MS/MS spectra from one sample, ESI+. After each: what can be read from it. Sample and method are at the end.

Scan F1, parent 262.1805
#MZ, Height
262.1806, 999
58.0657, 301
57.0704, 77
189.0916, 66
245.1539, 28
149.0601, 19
Composition C16H24NO2+; not identified further. Confidence 1.00. It comes off at 578 s.
Peaks: 57.0704 C4H9+; 58.0657 C3H8N+; 149.0601 C9H9O2+ loss of C7H15N; 189.0916 C12H13O2+ loss of C4H11N; 245.1539 C16H21O2+ loss of NH3; 262.1806 C16H24NO2+ (precursor)

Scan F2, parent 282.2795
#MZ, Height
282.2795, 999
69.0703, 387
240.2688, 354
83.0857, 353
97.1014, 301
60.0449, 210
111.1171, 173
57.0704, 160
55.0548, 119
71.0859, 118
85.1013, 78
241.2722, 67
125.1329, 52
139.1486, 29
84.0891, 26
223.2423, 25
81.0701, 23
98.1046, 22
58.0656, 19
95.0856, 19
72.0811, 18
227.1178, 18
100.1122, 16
Composition C18H36NO+; not identified further. Confidence 1.00. It comes off at 579 s.
Structure candidates, most likely first: N-[(E)-hexadec-2-enyl]acetamide, CCCCCCCCCCCCCC=CCNC(C)=O as [M+H]+ 27%; N-[(2S,3R)-3-hydroxyhexadecan-2-yl]acetamide, CCCCCCCCCCCCCC(O)C(C)NC(C)=O as [M+H-H2O]+ 8%; something else 65%
Peaks: 55.0548 C4H7+; 57.0704 C4H9+; 58.0656 C3H8N+; 60.0449 C2H6NO+; 69.0703 C5H9+; 71.0859 C5H11+; 72.0811 C4H10N+; 81.0701 C6H9+; 83.0857 C6H11+ loss of C12H25NO; 85.1013 C6H13+ loss of C12H23NO; 95.0856 C7H11+ loss of C11H25NO; 97.1014 C7H13+ loss of C11H23NO; 100.1122 C6H14N+ loss of C12H22O; 111.1171 C8H15+ loss of C10H21NO; 125.1329 C9H17+ loss of C9H19NO; 139.1486 C10H19+ loss of C8H17NO; 223.2423 C16H31+ loss of C2H5NO; 240.2688 C16H34N+ loss of C2H2O; 282.2795 C18H36NO+ (precursor)

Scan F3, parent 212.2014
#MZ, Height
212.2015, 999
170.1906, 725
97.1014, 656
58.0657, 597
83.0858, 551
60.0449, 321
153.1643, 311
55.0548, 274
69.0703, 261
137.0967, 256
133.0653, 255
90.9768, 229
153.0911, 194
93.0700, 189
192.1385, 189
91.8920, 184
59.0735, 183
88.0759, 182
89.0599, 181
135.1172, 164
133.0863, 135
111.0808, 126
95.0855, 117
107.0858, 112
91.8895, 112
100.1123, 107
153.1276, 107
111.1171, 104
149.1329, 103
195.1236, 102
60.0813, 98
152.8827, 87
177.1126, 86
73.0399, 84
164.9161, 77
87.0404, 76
Composition C13H26NO+; not identified further. Confidence 0.91. It comes off at 580 s.
Peaks: 55.0548 C4H7+ loss of C9H19NO; 58.0657 C3H8N+ loss of C10H18O; 60.0449 C2H6NO+ loss of C11H20; 60.0813 C3H10N+ loss of C10H16O; 69.0703 C5H9+ loss of C8H17NO; 83.0858 C6H11+ loss of C7H15NO; 88.0759 C4H10NO+ loss of C9H16; 93.0700 C7H9+ loss of C6H17NO; 95.0855 C7H11+ loss of C6H15NO; 97.1014 C7H13+ loss of C6H13NO; 100.1123 C6H14N+ loss of C7H12O; 107.0858 C8H11+ loss of C5H15NO; 111.0808 C7H11O+ loss of C6H15N; 111.1171 C8H15+ loss of C5H11NO; 135.1172 C10H15+ loss of C3H11NO; 149.1329 C11H17+ loss of C2H9NO; 153.1276 C10H17O+ loss of C3H9N; 153.1643 C11H21+ loss of C2H5NO; 170.1906 C11H24N+ loss of C2H2O; 212.2015 C13H26NO+ (precursor)

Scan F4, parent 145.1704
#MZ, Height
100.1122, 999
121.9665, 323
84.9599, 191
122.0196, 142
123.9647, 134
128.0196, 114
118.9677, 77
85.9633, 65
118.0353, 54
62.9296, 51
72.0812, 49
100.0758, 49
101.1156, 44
C8H21N2+; most likely C8H20N2 as [M+H]+. No structure assigned. Class: Organonitrogen compounds. Confidence 0.91. It comes off at 695 s.
Peaks: 72.0812 C4H10N+ loss of C4H11N; 100.1122 C6H14N+ loss of C2H7N

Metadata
Organism: Rattus norvegicus
Mass spectrometer: Q Exactive
This injection: sex: female
Project: Nicotine Feeding Response Metabolomics
Accession: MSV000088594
